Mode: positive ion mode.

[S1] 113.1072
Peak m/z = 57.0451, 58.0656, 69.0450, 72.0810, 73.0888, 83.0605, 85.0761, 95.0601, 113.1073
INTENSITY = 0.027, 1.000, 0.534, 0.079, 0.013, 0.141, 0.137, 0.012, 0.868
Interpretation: C6H13N2+; most likely C6H12N2 as [M+H]+. No structure assigned. Class: Organonitrogen compounds. Elutes at 707 s.
Candidates for C6H13N2 [M]+, with the chance of each: cyanomethyl-ethyl-dimethylazanium, CC[N+](C)(C)CC#N (15%); other (85%)
Peak formulas, by exact mass: 58.0656 C3H8N+ (C3H5N lost); 69.0450 C3H5N2+ (C3H8 lost); 72.0810 C4H10N+ (C2H3N lost); 83.0605 C4H7N2+ (C2H6 lost); 85.0761 C4H9N2+ (C2H4 lost); 113.1073 C6H13N2+ precursor

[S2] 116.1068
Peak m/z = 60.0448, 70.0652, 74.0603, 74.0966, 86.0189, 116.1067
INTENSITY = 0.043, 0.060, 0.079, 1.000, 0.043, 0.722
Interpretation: Composition C6H14NO+; not identified further. Elutes at 647 s.
Peak formulas, by exact mass: 60.0448 C2H6NO+ (C4H8 lost); 70.0652 C4H8N+ (C2H6O lost); 74.0603 C3H8NO+ (C3H6 lost); 74.0966 C4H12N+ (C2H2O lost); 116.1067 C6H14NO+ precursor

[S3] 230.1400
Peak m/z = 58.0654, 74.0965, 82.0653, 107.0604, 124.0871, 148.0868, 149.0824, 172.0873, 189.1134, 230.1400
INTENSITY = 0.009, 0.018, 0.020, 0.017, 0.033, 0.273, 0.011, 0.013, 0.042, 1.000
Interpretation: Composition C12H16N5+; not identified further. Class: Diazines. Elutes at 707 s.
Peak formulas, by exact mass: 74.0965 C4H12N+ (C8H4N4 lost); 82.0653 C5H8N+ (C7H8N4 lost); 107.0604 C6H7N2+ (C6H9N3 lost); 124.0871 C6H10N3+ (C6H6N2 lost); 148.0868 C8H10N3+ (C4H6N2 lost); 172.0873 C10H10N3+ (C2H6N2 lost); 189.1134 C10H13N4+ (C2H3N lost); 230.1400 C12H16N5+ precursor

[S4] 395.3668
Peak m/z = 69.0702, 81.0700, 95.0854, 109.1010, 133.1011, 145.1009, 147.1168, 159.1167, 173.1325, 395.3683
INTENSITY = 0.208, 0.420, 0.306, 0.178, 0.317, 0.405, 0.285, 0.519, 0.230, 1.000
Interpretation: Composition C29H47+; not identified further. Class: Steroids and steroid derivatives. Elutes at 549 s.
Peak formulas, by exact mass: 69.0702 C5H9+; 81.0700 C6H9+; 95.0854 C7H11+; 109.1010 C8H13+; 133.1011 C10H13+; 145.1009 C11H13+; 147.1168 C11H15+; 159.1167 C12H15+; 173.1325 C13H17+; 395.3683 C29H47+ precursor

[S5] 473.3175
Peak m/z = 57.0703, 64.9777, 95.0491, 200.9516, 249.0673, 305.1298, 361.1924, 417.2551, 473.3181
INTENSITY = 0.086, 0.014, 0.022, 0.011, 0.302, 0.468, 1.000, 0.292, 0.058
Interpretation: C29H46O3P+; most likely C29H45O3P as [M+H]+. No structure assigned. Class: Benzene and substituted derivatives. Elutes at 544 s.
Candidates for C29H45O3P [M+H]+, with the chance of each: CC(C)(C)c1ccc(OP(C)(=O)Oc2ccc(C(C)(C)C)cc2C(C)(C)C)c(C(C)(C)C)c1 (25%); bis(2,4-ditert-butylphenyl) methyl phosphite, COP(Oc1ccc(C(C)(C)C)cc1C(C)(C)C)Oc1ccc(C(C)(C)C)cc1C(C)(C)C (14%); Cc1cc(C(C)(C)C)c(OP(O)Oc2ccc(C(C)(C)C)cc2C(C)(C)C)c(C(C)(C)C)c1 (11%); other (50%)
Peak formulas, by exact mass: 57.0703 C4H9+; 249.0673 C13H14O3P+; 305.1298 C17H22O3P+ (C12H24 lost); 361.1924 C21H30O3P+ (C8H16 lost); 417.2551 C25H38O3P+ (C4H8 lost); 473.3181 C29H46O3P+ precursor

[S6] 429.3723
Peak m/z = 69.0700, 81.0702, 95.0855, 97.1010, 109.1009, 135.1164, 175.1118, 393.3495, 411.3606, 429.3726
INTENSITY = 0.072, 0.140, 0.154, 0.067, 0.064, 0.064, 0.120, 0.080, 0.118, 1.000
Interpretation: C29H49O2+; most likely C29H48O2 as [M+H]+. No structure assigned. Class: Steroids and steroid derivatives. Elutes at 558 s.
Candidates for C29H48O2 [M+H]+, with the chance of each: CCC(CCC(C)C1CCC2C3C(=O)C=C4CC(O)CCC4(C)C3CCC12C)C(C)C (13%); 6alpha-hydroxystigmast-4-en-3-one, CCC(CCC(C)C1CCC2C3CC(O)C4=CC(=O)CCC4(C)C3CCC12C)C(C)C (10%); CCC(CCC(C)C1CCC2C3C(C=O)=C4CC(O)CCC4(C)C3CCC12C)C(C)C (5%); other (72%)
Peak formulas, by exact mass: 69.0700 C5H9+; 81.0702 C6H9+; 95.0855 C7H11+; 97.1010 C7H13+; 109.1009 C8H13+; 135.1164 C10H15+; 175.1118 C12H15O+; 411.3606 C29H47O+ (H2O lost); 429.3726 C29H49O2+ precursor

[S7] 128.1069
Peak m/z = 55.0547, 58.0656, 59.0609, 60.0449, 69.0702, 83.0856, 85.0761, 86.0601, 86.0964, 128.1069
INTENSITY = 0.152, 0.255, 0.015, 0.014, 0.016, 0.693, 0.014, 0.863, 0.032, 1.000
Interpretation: C7H14NO+; most likely C7H13NO as [M+H]+. No structure assigned. Elutes at 709 s.
Peak formulas, by exact mass: 55.0547 C4H7+ (C3H7NO lost); 58.0656 C3H8N+ (C4H6O lost); 83.0856 C6H11+ (CH3NO lost); 86.0601 C4H8NO+ (C3H6 lost); 128.1069 C7H14NO+ precursor

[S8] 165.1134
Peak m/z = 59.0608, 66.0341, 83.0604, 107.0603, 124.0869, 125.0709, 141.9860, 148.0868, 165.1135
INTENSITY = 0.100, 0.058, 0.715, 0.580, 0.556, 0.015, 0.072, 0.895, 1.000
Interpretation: Composition C8H13N4+; not identified further. Elutes at 708 s.
Peak formulas, by exact mass: 59.0608 C2H7N2+ (C6H6N2 lost); 66.0341 C4H4N+ (C4H9N3 lost); 83.0604 C4H7N2+ (C4H6N2 lost); 107.0603 C6H7N2+ (C2H6N2 lost); 124.0869 C6H10N3+ (C2H3N lost); 148.0868 C8H10N3+ (NH3 lost); 165.1135 C8H13N4+ precursor

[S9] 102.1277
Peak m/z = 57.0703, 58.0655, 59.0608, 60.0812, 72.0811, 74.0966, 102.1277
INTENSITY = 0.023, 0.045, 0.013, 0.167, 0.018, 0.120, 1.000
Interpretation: Composition C6H16N+; not identified further. Class: Organonitrogen compounds. Elutes at 708 s.
Peak formulas, by exact mass: 57.0703 C4H9+ (C2H7N lost); 58.0655 C3H8N+ (C3H8 lost); 60.0812 C3H10N+ (C3H6 lost); 72.0811 C4H10N+ (C2H6 lost); 74.0966 C4H12N+ (C2H4 lost); 102.1277 C6H16N+ precursor

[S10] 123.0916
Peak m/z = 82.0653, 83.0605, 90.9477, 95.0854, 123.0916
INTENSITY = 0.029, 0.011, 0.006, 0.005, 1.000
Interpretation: Composition C7H11N2+; not identified further. Elutes at 706 s.
Peak formulas, by exact mass: 82.0653 C5H8N+ (C2H3N lost); 83.0605 C4H7N2+ (C3H4 lost); 123.0916 C7H11N2+ precursor

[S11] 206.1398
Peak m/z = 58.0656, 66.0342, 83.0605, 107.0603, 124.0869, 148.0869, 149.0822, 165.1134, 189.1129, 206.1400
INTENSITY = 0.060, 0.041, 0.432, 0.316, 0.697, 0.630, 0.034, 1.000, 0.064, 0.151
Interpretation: Composition C10H16N5+; not identified further. Elutes at 711 s.
Peak formulas, by exact mass: 58.0656 C3H8N+ (C7H8N4 lost); 66.0342 C4H4N+ (C6H12N4 lost); 83.0605 C4H7N2+ (C6H9N3 lost); 107.0603 C6H7N2+ (C4H9N3 lost); 124.0869 C6H10N3+ (C4H6N2 lost); 148.0869 C8H10N3+ (C2H6N2 lost); 165.1134 C8H13N4+ (C2H3N lost); 189.1129 C10H13N4+ (NH3 lost); 206.1400 C10H16N5+ precursor

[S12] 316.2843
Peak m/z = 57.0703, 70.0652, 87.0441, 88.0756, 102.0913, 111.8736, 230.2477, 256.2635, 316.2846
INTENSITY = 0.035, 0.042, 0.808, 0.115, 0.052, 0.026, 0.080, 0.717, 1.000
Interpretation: C18H38NO3+; most likely C18H37NO3 as [M+H]+. No structure assigned. Elutes at 713 s.
Candidates for C18H37NO3 [M+H]+, with the chance of each: 2-[dodecyl(2-hydroxyethyl)amino]ethyl acetate, CCCCCCCCCCCCN(CCO)CCOC(C)=O (57%); other (43%)
Peak formulas, by exact mass: 57.0703 C4H9+; 70.0652 C4H8N+; 87.0441 C4H7O2+; 88.0756 C4H10NO+; 102.0913 C5H12NO+; 230.2477 C14H32NO+ (C4H6O2 lost); 256.2635 C16H34NO+ (C2H4O2 lost); 316.2846 C18H38NO3+ precursor

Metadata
Source given for the study: environmental samples
Mass spectrometer: Q Exactive
Method: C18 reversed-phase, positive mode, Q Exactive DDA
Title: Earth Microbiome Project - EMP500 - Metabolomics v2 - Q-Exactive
